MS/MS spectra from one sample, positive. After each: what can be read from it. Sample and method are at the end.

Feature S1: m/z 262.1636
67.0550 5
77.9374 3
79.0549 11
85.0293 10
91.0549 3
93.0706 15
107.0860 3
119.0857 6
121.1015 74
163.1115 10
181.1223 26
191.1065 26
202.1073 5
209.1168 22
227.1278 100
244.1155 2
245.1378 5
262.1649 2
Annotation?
Likely formula C12H20O5 ([M+NH4]+, ion C12H24NO5+). Retention 9.6 min.
Peaks:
  m/z 67.0550 C5H7+
  m/z 79.0549 C6H7+
  m/z 85.0293 C4H5O2+
  m/z 93.0706 C7H9+
  m/z 119.0857 C9H11+
  m/z 121.1015 C9H13+
  m/z 163.1115 C11H15O+ (CH9NO4 lost)
  m/z 181.1223 C11H17O2+ (CH7NO3 lost)
  m/z 191.1065 C12H15O2+ (H9NO3 lost)
  m/z 202.1073 C9H16NO4+ (C3H8O lost)
  m/z 209.1168 C12H17O3+ (2 H2O + NH3 lost)
  m/z 227.1278 C12H19O4+ (H2O + NH3 lost)
  m/z 245.1378 C12H21O5+ (NH3 lost)
  m/z 262.1649 precursor

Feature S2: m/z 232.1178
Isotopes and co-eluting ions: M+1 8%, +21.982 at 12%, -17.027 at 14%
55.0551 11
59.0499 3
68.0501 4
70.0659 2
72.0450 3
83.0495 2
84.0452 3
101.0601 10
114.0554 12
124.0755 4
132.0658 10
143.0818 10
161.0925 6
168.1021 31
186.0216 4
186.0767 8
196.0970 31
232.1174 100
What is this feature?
Likely formula C10H17NO5 ([M+H]+, ion C10H18NO5+). Retention 11.0 min.
Ranked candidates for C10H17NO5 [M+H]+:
  O=C(O)CCCCN1CC(O)CC1C(=O)O (in silico), p=0.17
  O=C(O)CCCCN1CC(=O)C(O)C1CO, p=0.04
  not listed, p=0.79
Peaks:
  m/z 55.0551 C4H7+
  m/z 59.0499 C3H7O+
  m/z 68.0501 C4H6N+
  m/z 70.0659 C4H8N+
  m/z 72.0450 C3H6NO+
  m/z 83.0495 C5H7O+
  m/z 84.0452 C4H6NO+
  m/z 101.0601 C5H9O2+
  m/z 114.0554 C5H8NO2+
  m/z 124.0755 C7H10NO+
  m/z 132.0658 C5H10NO3+
  m/z 168.1021 C9H14NO2+ (CH2O2 + H2O lost)
  m/z 186.0767 C8H12NO4+ (C2H6O lost)
  m/z 196.0970 C10H14NO3+ (2 H2O lost)
  m/z 232.1174 precursor

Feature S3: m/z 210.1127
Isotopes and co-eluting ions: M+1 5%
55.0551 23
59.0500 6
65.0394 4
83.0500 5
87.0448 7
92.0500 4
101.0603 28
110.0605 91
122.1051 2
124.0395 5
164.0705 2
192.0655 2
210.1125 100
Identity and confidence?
The ion is C11H16NO3+. Retention 9.6 min.
Peaks:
  m/z 55.0551 C4H7+
  m/z 59.0500 C3H7O+
  m/z 65.0394 C5H5+
  m/z 83.0500 C5H7O+
  m/z 87.0448 C4H7O2+
  m/z 92.0500 C6H6N+
  m/z 101.0603 C5H9O2+
  m/z 110.0605 C6H8NO+
  m/z 124.0395 C6H6NO2+ (C5H10O lost)
  m/z 210.1125 precursor

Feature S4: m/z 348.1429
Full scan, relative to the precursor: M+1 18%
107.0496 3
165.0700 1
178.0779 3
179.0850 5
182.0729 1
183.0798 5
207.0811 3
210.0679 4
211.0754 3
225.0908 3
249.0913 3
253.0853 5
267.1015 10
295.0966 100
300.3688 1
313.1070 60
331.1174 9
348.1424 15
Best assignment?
Likely formula C18H18O6 ([M+NH4]+, ion C18H22NO6+). Retention 11.1 min.
Ranked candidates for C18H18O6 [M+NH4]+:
  O=C(O)CCc1ccc(O)c(-c2cc(CCC(=O)O)ccc2O)c1, p=0.09
  2,2-bis(3-hydroxyphenyl)hexanedioic acid, O=C(O)CCCC(C(=O)O)(c1cccc(O)c1)c1cccc(O)c1, p=0.04
  O=C(O)CCc1cccc(O)c1-c1c(O)cccc1CCC(=O)O (in silico), p=0.03
  not listed, p=0.84
Peaks:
  m/z 179.0850 C14H11+
  m/z 183.0798 C13H11O+
  m/z 253.0853 C16H13O3+ (C2H9NO3 lost)
  m/z 267.1015 C17H15O3+ (CH7NO3 lost)
  m/z 295.0966 C18H15O4+ (2 H2O + NH3 lost)
  m/z 313.1070 C18H17O5+ (H2O + NH3 lost)
  m/z 331.1174 C18H19O6+ (NH3 lost)
  m/z 348.1424 precursor

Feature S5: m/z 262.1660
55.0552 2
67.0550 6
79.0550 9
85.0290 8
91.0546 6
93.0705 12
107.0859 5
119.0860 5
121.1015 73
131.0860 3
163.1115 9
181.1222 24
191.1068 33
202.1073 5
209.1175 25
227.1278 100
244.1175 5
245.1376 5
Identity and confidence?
Likely formula C12H20O5 ([M+NH4]+, ion C12H24NO5+). Retention 9.6 min.
Peaks:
  m/z 67.0550 C5H7+
  m/z 79.0550 C6H7+
  m/z 85.0290 C4H5O2+
  m/z 91.0546 C7H7+
  m/z 93.0705 C7H9+
  m/z 107.0859 C8H11+
  m/z 119.0860 C9H11+
  m/z 121.1015 C9H13+
  m/z 163.1115 C11H15O+ (CH9NO4 lost)
  m/z 181.1222 C11H17O2+ (CH7NO3 lost)
  m/z 191.1068 C12H15O2+ (H9NO3 lost)
  m/z 202.1073 C9H16NO4+ (C3H8O lost)
  m/z 209.1175 C12H17O3+ (2 H2O + NH3 lost)
  m/z 227.1278 C12H19O4+ (H2O + NH3 lost)
  m/z 245.1376 C12H21O5+ (NH3 lost)

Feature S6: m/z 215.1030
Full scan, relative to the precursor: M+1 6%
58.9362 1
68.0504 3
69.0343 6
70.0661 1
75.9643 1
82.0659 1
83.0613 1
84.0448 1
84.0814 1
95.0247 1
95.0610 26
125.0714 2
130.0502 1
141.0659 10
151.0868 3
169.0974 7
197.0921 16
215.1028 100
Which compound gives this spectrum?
Likely formula C9H14N2O4 ([M+H]+, ion C9H15N2O4+). Retention 9.7 min.
Peaks:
  m/z 68.0504 C4H6N+
  m/z 69.0343 C4H5O+
  m/z 95.0610 C5H7N2+
  m/z 125.0714 C6H9N2O+ (C3H6O3 lost)
  m/z 141.0659 C6H9N2O2+ (C3H6O2 lost)
  m/z 151.0868 C8H11N2O+ (CH2O2 + H2O lost)
  m/z 169.0974 C8H13N2O2+ (CH2O2 lost)
  m/z 197.0921 C9H13N2O3+ (H2O lost)
  m/z 215.1028 precursor

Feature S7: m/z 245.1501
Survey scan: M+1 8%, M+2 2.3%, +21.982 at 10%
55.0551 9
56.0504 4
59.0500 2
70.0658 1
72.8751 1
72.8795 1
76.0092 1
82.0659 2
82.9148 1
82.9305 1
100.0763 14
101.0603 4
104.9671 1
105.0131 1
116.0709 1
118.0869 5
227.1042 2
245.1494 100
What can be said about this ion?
The ion is C11H21N2O4+. Retention 10.2 min.
Peaks:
  m/z 55.0551 C4H7+
  m/z 56.0504 C3H6N+
  m/z 59.0500 C3H7O+
  m/z 70.0658 C4H8N+
  m/z 82.0659 C5H8N+
  m/z 100.0763 C5H10NO+
  m/z 101.0603 C5H9O2+
  m/z 116.0709 C5H10NO2+
  m/z 118.0869 C5H12NO2+
  m/z 245.1494 precursor

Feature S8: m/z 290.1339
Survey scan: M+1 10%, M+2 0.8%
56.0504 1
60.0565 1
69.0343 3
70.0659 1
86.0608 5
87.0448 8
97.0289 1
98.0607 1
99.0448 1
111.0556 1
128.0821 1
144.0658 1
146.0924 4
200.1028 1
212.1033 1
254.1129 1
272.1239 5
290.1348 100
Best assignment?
The ion is C11H20N3O6+. Retention 11.9 min.
Peaks:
  m/z 56.0504 C3H6N+
  m/z 69.0343 C4H5O+
  m/z 70.0659 C4H8N+
  m/z 86.0608 C4H8NO+
  m/z 87.0448 C4H7O2+
  m/z 97.0289 C5H5O2+
  m/z 98.0607 C5H8NO+
  m/z 99.0448 C5H7O2+
  m/z 111.0556 C5H7N2O+
  m/z 128.0821 C5H10N3O+
  m/z 144.0658 C6H10NO3+
  m/z 146.0924 C5H12N3O2+
  m/z 200.1028 C8H14N3O3+ (C3H6O3 lost)
  m/z 212.1033 C9H14N3O3+ (C2H6O3 lost)
  m/z 254.1129 C11H16N3O4+ (2 H2O lost)
  m/z 272.1239 C11H18N3O5+ (H2O lost)
  m/z 290.1348 precursor

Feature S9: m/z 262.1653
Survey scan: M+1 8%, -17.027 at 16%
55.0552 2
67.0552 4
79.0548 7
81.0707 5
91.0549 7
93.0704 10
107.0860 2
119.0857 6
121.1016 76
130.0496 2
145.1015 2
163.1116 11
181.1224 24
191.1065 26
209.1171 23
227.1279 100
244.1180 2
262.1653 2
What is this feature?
Likely formula C12H20O5 ([M+NH4]+, ion C12H24NO5+). Retention 9.7 min.
Peaks:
  m/z 79.0548 C6H7+
  m/z 81.0707 C6H9+
  m/z 91.0549 C7H7+
  m/z 93.0704 C7H9+
  m/z 119.0857 C9H11+
  m/z 121.1016 C9H13+
  m/z 163.1116 C11H15O+ (CH9NO4 lost)
  m/z 181.1224 C11H17O2+ (CH7NO3 lost)
  m/z 191.1065 C12H15O2+ (H9NO3 lost)
  m/z 209.1171 C12H17O3+ (2 H2O + NH3 lost)
  m/z 227.1279 C12H19O4+ (H2O + NH3 lost)
  m/z 262.1653 precursor

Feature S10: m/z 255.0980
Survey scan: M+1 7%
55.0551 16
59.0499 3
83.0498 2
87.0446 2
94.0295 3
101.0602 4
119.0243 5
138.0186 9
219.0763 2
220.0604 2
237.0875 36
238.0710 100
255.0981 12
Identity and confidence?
The ion is C11H15N2O5+. Retention 11.1 min.
Peaks:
  m/z 55.0551 C4H7+
  m/z 138.0186 C6H4NO3+
  m/z 237.0875 C11H13N2O4+ (H2O lost)
  m/z 238.0710 C11H12NO5+ (NH3 lost)
  m/z 255.0981 precursor

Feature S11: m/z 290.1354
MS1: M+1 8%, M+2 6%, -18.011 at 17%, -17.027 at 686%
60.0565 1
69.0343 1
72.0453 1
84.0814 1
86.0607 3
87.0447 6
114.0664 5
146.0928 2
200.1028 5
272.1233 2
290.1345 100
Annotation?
Tentative composition C11H20N3O6+. Retention 10.8 min.
Peaks:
  m/z 69.0343 C4H5O+
  m/z 72.0453 C3H6NO+
  m/z 84.0814 C5H10N+
  m/z 86.0607 C4H8NO+
  m/z 87.0447 C4H7O2+
  m/z 114.0664 C4H8N3O+
  m/z 146.0928 C5H12N3O2+
  m/z 200.1028 C8H14N3O3+ (C3H6O3 lost)
  m/z 272.1233 C11H18N3O5+ (H2O lost)
  m/z 290.1345 precursor

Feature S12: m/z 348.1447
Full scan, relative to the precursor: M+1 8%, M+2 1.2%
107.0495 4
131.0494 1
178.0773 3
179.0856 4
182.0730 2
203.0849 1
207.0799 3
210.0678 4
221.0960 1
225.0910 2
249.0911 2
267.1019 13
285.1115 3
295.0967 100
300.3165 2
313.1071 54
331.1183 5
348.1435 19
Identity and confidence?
The ion is C18H22NO6+. Retention 10.7 min.
Peaks:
  m/z 179.0856 C14H11+
  m/z 267.1019 C17H15O3+ (CH7NO3 lost)
  m/z 295.0967 C18H15O4+ (2 H2O + NH3 lost)
  m/z 313.1071 C18H17O5+ (H2O + NH3 lost)
  m/z 331.1183 C18H19O6+ (NH3 lost)
  m/z 348.1435 precursor

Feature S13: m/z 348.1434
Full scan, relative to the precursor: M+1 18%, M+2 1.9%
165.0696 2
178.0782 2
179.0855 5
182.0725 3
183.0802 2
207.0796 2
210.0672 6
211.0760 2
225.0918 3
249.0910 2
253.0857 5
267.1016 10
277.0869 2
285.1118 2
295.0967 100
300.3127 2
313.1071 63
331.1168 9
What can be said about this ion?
Likely formula C18H18O6 ([M+NH4]+, ion C18H22NO6+). Retention 11.1 min.
Ranked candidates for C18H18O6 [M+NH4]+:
  O=C(O)CCc1ccc(O)c(-c2cc(CCC(=O)O)ccc2O)c1, p=0.09
  2,2-bis(3-hydroxyphenyl)hexanedioic acid, O=C(O)CCCC(C(=O)O)(c1cccc(O)c1)c1cccc(O)c1, p=0.04
  O=C(O)CCc1cccc(O)c1-c1c(O)cccc1CCC(=O)O (in silico), p=0.03
  not listed, p=0.84
Peaks:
  m/z 179.0855 C14H11+
  m/z 253.0857 C16H13O3+ (C2H9NO3 lost)
  m/z 267.1016 C17H15O3+ (CH7NO3 lost)
  m/z 295.0967 C18H15O4+ (2 H2O + NH3 lost)
  m/z 313.1071 C18H17O5+ (H2O + NH3 lost)
  m/z 331.1168 C18H19O6+ (NH3 lost)

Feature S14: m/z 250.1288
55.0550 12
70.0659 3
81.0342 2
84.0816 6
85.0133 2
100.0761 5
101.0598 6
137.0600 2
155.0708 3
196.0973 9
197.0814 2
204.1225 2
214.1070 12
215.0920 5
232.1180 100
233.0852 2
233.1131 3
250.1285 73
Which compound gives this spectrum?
Likely formula C10H19NO6 ([M+H]+, ion C10H20NO6+). Retention 10.9 min.
Ranked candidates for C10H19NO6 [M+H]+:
  O=C(O)CCCCNCC1(O)OCC(O)C1O, p=0.22
  O=C(O)CCCCNCC(=O)C(O)C(O)CO (in silico), p=0.07
  not listed, p=0.71
Peaks:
  m/z 55.0550 C4H7+
  m/z 84.0816 C5H10N+
  m/z 100.0761 C5H10NO+
  m/z 101.0598 C5H9O2+
  m/z 196.0973 C10H14NO3+ (3 H2O lost)
  m/z 214.1070 C10H16NO4+ (2 H2O lost)
  m/z 215.0920 C10H15O5+ (H2O + NH3 lost)
  m/z 232.1180 C10H18NO5+ (H2O lost)
  m/z 250.1285 precursor

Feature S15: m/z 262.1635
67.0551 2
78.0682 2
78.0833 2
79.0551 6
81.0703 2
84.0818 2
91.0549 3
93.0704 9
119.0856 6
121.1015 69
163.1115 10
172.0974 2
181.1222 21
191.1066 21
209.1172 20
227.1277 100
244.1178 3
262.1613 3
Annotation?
Likely formula C12H20O5 ([M+NH4]+, ion C12H24NO5+). Retention 9.8 min.
Peaks:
  m/z 79.0551 C6H7+
  m/z 93.0704 C7H9+
  m/z 119.0856 C9H11+
  m/z 121.1015 C9H13+
  m/z 163.1115 C11H15O+ (CH9NO4 lost)
  m/z 181.1222 C11H17O2+ (CH7NO3 lost)
  m/z 191.1066 C12H15O2+ (H9NO3 lost)
  m/z 209.1172 C12H17O3+ (2 H2O + NH3 lost)
  m/z 227.1277 C12H19O4+ (H2O + NH3 lost)

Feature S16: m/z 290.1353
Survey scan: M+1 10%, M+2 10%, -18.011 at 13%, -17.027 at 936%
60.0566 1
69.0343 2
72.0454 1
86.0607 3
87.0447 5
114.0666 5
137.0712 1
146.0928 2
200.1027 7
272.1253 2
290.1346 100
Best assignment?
Tentative composition C11H20N3O6+. Retention 10.8 min.
Peaks:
  m/z 69.0343 C4H5O+
  m/z 72.0454 C3H6NO+
  m/z 86.0607 C4H8NO+
  m/z 87.0447 C4H7O2+
  m/z 114.0666 C4H8N3O+
  m/z 137.0712 C7H9N2O+
  m/z 146.0928 C5H12N3O2+
  m/z 200.1027 C8H14N3O3+ (C3H6O3 lost)
  m/z 272.1253 C11H18N3O5+ (H2O lost)
  m/z 290.1346 precursor

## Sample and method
Species: Homo sapiens
Acquired on: Thermo Q Exactive HF hybrid Orbitrap
Preparation in this study: Stool polar metabolite extraction at 10 mg/mL; HILIC (SeQuant ZIC-pHILIC) LC-MS/MS on Thermo Q Exactive HF with data-dependent acquisition.
This injection: material: feces; clinical group: peanut allergic; chromatography: HILIC; SeQuant ZIC-pHILIC (150 x 2.1 mm,5um); allergic infant: Allergic 8 yrs
Title: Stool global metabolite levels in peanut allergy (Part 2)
